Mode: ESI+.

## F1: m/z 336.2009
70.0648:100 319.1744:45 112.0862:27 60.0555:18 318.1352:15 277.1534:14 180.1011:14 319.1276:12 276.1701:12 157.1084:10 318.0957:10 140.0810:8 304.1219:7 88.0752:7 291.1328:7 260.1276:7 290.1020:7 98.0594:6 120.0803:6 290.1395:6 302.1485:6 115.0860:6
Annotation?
Fragment formulas: 319.1744 C16H23N4O3+, 277.1534 C15H21N2O3+, 112.0862 C5H10N3+, 70.0648 C4H8N+. C16H26N5O3+; most likely C16H25N5O3 as [M+H]+. No structure assigned. Class: Carboxylic acids and derivatives. (p = 0.98). Eluted at 2.9 min.

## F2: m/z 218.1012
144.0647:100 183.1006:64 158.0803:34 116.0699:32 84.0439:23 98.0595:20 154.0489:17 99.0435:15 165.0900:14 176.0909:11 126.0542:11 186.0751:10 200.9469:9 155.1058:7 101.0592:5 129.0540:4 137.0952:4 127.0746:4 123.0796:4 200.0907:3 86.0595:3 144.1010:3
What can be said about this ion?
Fragment formulas: 158.0803 C7H12NO3+, 144.0647 C6H10NO3+, 116.0699 C5H10NO2+, 84.0439 C4H6NO+. C9H16NO5+; most likely C9H15NO5 as [M+H]+. No structure assigned. Class: Carboxylic acids and derivatives. (p = 0.97). Eluted at 2.9 min.
Candidates for C9H15NO5 [M+H]+, with the chance of each: dimethyl (2S)-2-acetamidopentanedioate, COC(=O)CCC(NC(C)=O)C(=O)OC (0.45); 2-(butanoylamino)pentanedioic acid, CCCC(=O)NC(CCC(=O)O)C(=O)O (0.16); not listed (0.39)

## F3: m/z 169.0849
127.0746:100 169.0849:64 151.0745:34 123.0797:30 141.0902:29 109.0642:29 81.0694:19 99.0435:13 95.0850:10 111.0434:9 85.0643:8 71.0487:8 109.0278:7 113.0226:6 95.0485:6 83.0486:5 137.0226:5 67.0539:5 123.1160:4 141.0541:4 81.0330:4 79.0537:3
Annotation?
Main product ions: 151.0745 C9H11O2+, 127.0746 C7H11O2+, 123.0797 C8H11O+. C9H13O3+; most likely C9H12O3 as [M+H]+. No structure assigned. (p = 0.90). Eluted at 2.9 min.
Candidates for C9H12O3 [M+H]+, with the chance of each: 3-methyl-4,7-dioxooct-2-enal, CC(=O)CCC(=O)C(C)=CC=O (0.06); 3-acetyl-4-methylhex-3-ene-2,5-dione, CC(=O)C(C)=C(C(C)=O)C(C)=O (0.05); 4-acetylhept-3-ene-2,6-dione, CC(=O)C=C(CC(C)=O)C(C)=O (0.04); CC(=O)C1=C(C)OC2OCCC12 (0.04); not listed (0.81)

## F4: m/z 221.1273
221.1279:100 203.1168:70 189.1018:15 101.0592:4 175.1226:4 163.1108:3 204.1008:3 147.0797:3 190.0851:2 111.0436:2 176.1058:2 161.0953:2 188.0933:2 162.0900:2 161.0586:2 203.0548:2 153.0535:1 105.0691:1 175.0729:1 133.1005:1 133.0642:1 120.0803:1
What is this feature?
Fragments: 203.1168 C12H15N2O+, 189.1018 C11H13N2O+, 101.0592 C5H9O2+. C12H17N2O2+; most likely C12H16N2O2 as [M+H]+. No structure assigned. (p = 0.87). Eluted at 3.0 min.

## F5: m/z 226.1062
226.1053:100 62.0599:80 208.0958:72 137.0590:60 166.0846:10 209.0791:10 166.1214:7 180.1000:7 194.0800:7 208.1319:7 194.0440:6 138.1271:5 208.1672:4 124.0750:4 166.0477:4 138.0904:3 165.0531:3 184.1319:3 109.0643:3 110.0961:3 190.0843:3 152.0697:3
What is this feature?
Fragments: 208.0958 C11H14NO3+, 137.0590 C8H9O2+, 62.0599 C2H8NO+. Ion formula C11H16NO4+; adduct and structure open. (p = 1.00). Eluted at 3.0 min.

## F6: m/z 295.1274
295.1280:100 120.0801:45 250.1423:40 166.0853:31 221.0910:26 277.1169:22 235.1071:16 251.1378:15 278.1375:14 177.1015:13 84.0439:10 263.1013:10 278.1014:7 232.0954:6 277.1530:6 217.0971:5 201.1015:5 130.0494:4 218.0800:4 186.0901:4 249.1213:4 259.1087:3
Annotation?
Fragment formulas: 166.0853 C9H12NO2+, 120.0801 C8H10N+. C14H19N2O5+; most likely C14H18N2O5 as [M+H]+. No structure assigned. (p = 0.96). Eluted at 3.0 min.

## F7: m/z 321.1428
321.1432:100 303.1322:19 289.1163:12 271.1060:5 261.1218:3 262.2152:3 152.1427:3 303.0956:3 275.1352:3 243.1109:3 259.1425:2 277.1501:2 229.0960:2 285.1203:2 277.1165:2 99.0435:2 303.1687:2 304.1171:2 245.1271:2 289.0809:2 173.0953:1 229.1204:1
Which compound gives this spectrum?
Fragment formulas: 303.1322 C16H19N2O4+, 289.1163 C15H17N2O4+, 271.1060 C15H15N2O3+, 261.1218 C14H17N2O3+. Ion formula C16H21N2O5+; adduct and structure open. (p = 1.00). Eluted at 3.0 min.

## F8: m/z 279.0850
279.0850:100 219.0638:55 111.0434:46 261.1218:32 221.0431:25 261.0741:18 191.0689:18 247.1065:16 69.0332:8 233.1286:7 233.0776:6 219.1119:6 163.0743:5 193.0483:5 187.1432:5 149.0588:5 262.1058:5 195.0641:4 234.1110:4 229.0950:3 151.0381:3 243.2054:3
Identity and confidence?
Fragments: 219.0638 C12H11O4+, 111.0434 C6H7O2+. Ion formula C14H15O6+; adduct and structure open. (p = 1.00). Eluted at 3.0 min.

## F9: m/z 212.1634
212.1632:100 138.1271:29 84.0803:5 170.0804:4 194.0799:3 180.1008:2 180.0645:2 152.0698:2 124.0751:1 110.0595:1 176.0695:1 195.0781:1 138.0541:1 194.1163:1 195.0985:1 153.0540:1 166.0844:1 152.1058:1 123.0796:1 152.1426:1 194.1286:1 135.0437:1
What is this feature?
Peaks explained: 138.1271 C9H16N+, 84.0803 C5H10N+. Ion formula C12H22NO2+; adduct and structure open. (p = 1.00). Eluted at 3.0 min.

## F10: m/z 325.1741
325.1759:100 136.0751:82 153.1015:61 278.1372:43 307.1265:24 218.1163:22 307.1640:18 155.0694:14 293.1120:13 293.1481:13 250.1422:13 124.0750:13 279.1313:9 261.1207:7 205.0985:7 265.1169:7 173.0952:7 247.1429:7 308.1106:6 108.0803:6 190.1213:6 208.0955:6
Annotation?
Ion formula C16H25N2O5+; adduct and structure open. (p = 0.98). Eluted at 3.0 min.

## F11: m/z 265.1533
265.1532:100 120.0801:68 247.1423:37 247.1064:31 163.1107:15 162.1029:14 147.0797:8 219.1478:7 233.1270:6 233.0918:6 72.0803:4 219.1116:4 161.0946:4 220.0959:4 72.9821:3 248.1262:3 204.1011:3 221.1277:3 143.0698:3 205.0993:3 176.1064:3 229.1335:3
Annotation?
Ion formula C14H21N2O3+; adduct and structure open. (p = 1.00). Eluted at 3.0 min.

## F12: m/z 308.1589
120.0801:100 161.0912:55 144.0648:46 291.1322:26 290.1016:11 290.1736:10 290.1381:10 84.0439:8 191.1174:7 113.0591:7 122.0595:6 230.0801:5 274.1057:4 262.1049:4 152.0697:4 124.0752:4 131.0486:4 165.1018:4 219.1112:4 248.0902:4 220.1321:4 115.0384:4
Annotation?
Assigned ions: 291.1322 C15H19N2O4+, 161.0912 C6H13N2O3+, 144.0648 C6H10NO3+, 120.0801 C8H10N+. C15H22N3O4+; most likely C15H21N3O4 as [M+H]+. No structure assigned. Class: Carboxylic acids and derivatives. (p = 0.98). Eluted at 3.0 min.

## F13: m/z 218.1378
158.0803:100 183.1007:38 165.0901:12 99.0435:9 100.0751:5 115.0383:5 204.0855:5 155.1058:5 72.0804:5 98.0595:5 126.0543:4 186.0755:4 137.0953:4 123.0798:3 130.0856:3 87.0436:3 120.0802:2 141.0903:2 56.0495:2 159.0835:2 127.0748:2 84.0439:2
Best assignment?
Peaks explained: 183.1007 C10H15O3+, 165.0901 C10H13O2+, 158.0803 C7H12NO3+. Ion formula C10H20NO4+; adduct and structure open. (p = 1.00). Eluted at 3.0 min.

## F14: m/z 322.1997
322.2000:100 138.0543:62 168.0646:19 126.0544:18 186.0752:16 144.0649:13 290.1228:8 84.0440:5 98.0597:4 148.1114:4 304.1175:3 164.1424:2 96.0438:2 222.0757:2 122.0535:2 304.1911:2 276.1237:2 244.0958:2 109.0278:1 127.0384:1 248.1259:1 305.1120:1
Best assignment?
Main product ions: 168.0646 C8H10NO3+, 138.0543 C7H8NO2+, 126.0544 C6H8NO2+. Ion formula C18H28NO4+; adduct and structure open. (p = 0.99). Eluted at 3.0 min.

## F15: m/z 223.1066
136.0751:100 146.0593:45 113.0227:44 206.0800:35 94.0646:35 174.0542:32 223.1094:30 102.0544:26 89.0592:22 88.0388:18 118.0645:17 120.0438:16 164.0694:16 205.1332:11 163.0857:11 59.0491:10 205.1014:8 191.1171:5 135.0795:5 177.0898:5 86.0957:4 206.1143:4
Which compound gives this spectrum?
Fragments: 146.0593 C9H8NO+, 136.0751 C8H10NO+, 113.0227 C5H5O3+. Ion formula C11H15N2O3+; adduct and structure open. (p = 1.00). Eluted at 3.1 min.

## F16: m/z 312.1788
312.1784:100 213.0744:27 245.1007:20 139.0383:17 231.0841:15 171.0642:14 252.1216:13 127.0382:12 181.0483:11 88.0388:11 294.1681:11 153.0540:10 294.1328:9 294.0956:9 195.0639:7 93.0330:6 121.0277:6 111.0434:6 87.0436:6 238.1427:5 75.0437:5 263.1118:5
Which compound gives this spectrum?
Fragment formulas: 252.1216 C13H18NO4+, 213.0744 C10H13O5+, 181.0483 C9H9O4+, 171.0642 C8H11O4+, 139.0383 C7H7O3+, 127.0382 C6H7O3+. Ion formula C16H26NO5+; adduct and structure open. (p = 0.98). Eluted at 3.1 min.

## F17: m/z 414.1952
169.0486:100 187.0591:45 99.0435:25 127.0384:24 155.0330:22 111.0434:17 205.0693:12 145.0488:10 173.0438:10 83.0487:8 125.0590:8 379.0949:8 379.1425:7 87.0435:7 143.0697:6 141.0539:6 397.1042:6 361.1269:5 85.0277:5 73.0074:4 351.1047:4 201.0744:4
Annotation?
Fragments: 187.0591 C8H11O5+, 169.0486 C8H9O4+, 127.0384 C6H7O3+, 99.0435 C5H7O2+. C16H32NO11+; most likely C16H28O11 as [M+NH4]+. No structure assigned. Class: Organooxygen compounds. (p = 0.95). Eluted at 3.1 min.

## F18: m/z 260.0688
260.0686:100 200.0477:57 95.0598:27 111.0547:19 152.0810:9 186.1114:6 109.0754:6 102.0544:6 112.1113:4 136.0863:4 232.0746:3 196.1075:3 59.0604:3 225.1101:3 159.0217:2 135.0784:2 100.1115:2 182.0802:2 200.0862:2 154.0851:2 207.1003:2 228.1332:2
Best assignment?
Fragments: 200.0477 C7H10N3O2S+, 152.0810 C7H10N3O+, 111.0547 C5H7N2O+, 109.0754 C6H9N2+, 102.0544 C4H8NO2+, 95.0598 C5H7N2+. C9H14N3O4S+; most likely C9H13N3O4S as [M+H]+. No structure assigned. Class: Carboxylic acids and derivatives. (p = 0.93). Eluted at 3.1 min.

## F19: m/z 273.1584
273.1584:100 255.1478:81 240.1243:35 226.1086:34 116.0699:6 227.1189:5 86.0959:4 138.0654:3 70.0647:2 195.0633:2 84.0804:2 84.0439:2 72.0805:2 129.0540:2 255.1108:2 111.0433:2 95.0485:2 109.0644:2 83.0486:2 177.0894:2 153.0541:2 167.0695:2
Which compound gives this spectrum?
Fragments: 255.1478 C16H19N2O+, 116.0699 C5H10NO2+, 86.0959 C5H12N+. C16H21N2O2+; most likely C16H20N2O2 as [M+H]+. No structure assigned. (p = 0.93). Eluted at 3.1 min.

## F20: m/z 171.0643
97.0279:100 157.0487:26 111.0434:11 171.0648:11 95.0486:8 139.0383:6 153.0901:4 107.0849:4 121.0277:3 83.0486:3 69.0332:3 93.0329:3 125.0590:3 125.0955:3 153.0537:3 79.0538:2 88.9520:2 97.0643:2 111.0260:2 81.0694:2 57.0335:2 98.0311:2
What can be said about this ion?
Assigned ions: 157.0487 C7H9O4+, 97.0279 C5H5O2+. Ion formula C8H11O4+; adduct and structure open. (p = 1.00). Eluted at 3.1 min.

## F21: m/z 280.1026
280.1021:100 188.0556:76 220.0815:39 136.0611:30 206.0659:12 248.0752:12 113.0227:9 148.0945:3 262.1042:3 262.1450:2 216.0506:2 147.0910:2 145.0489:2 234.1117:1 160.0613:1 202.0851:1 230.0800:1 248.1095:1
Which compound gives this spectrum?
C11H14N5O4+; most likely C11H13N5O4 as [M+H]+. No structure assigned. (p = 0.97). Eluted at 3.1 min.
Candidates for C11H13N5O4 [M+H]+, with the chance of each: COC(=O)CC(Nc1ncnc2nc[nH]c12)C(=O)OC (in silico) (0.17); not listed (0.83)

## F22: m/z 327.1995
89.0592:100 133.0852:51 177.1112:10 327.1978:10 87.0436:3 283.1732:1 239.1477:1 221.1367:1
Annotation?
Peaks explained: 133.0852 C6H13O3+, 89.0592 C4H9O2+. Ion formula C14H31O8+; adduct and structure open. Class: Organooxygen compounds. (p = 1.00). Eluted at 3.1 min.

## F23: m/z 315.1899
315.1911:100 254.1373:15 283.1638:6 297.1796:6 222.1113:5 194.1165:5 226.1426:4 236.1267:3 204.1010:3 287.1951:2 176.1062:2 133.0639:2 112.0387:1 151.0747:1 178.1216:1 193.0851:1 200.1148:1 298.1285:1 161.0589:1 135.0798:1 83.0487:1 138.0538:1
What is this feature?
Main product ions: 297.1796 C15H25N2O4+, 283.1638 C14H23N2O4+, 254.1373 C13H20NO4+, 226.1426 C12H20NO3+, 222.1113 C12H16NO3+, 194.1165 C11H16NO2+. Ion formula probably C15H27N2O5+. (p = 0.67). Eluted at 3.1 min.

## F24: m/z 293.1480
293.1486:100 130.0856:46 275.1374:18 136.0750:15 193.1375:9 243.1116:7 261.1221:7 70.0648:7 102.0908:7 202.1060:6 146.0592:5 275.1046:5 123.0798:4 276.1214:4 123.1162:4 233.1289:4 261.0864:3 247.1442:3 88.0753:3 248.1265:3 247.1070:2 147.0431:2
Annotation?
Peaks explained: 275.1374 C15H19N2O3+, 261.1221 C14H17N2O3+, 243.1116 C14H15N2O2+, 136.0750 C8H10NO+, 130.0856 C6H12NO2+, 70.0648 C4H8N+. C15H21N2O4+; most likely C15H20N2O4 as [M+H]+. No structure assigned. Class: Carboxylic acids and derivatives. (p = 0.75). Eluted at 3.2 min.

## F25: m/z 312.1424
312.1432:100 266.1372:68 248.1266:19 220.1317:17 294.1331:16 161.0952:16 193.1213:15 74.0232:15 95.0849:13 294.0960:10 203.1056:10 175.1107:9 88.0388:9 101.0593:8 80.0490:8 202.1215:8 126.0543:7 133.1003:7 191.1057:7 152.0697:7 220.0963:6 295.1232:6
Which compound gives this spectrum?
Losses: CH2O2 (formic acid (or H2O + CO)) to 266.1372. C15H21NO6, [M+H]+: 3-Pyrrolidineacetic acid, 2-carboxy-4-[(1Z,3E,5R)-5-carboxy-1-methyl-1,3-hexadien-1-yl]-, (2S,3S,4S)- or an isomer (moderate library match). CC(=CC=CC(C)C(=O)O)C1CNC(C(=O)O)C1CC(=O)O. Eluted at 3.2 min.

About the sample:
Listed for the study as a whole: environmental samples, Synechococcus
Instrument: Q Exactive Plus
Preparation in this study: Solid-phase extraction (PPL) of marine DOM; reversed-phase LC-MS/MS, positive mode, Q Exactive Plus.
Method: positive mode MS2, Q Exactive Plus
Material: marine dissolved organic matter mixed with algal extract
Study: DOM Inter-Laboratory-LCMS-2021-Lab030
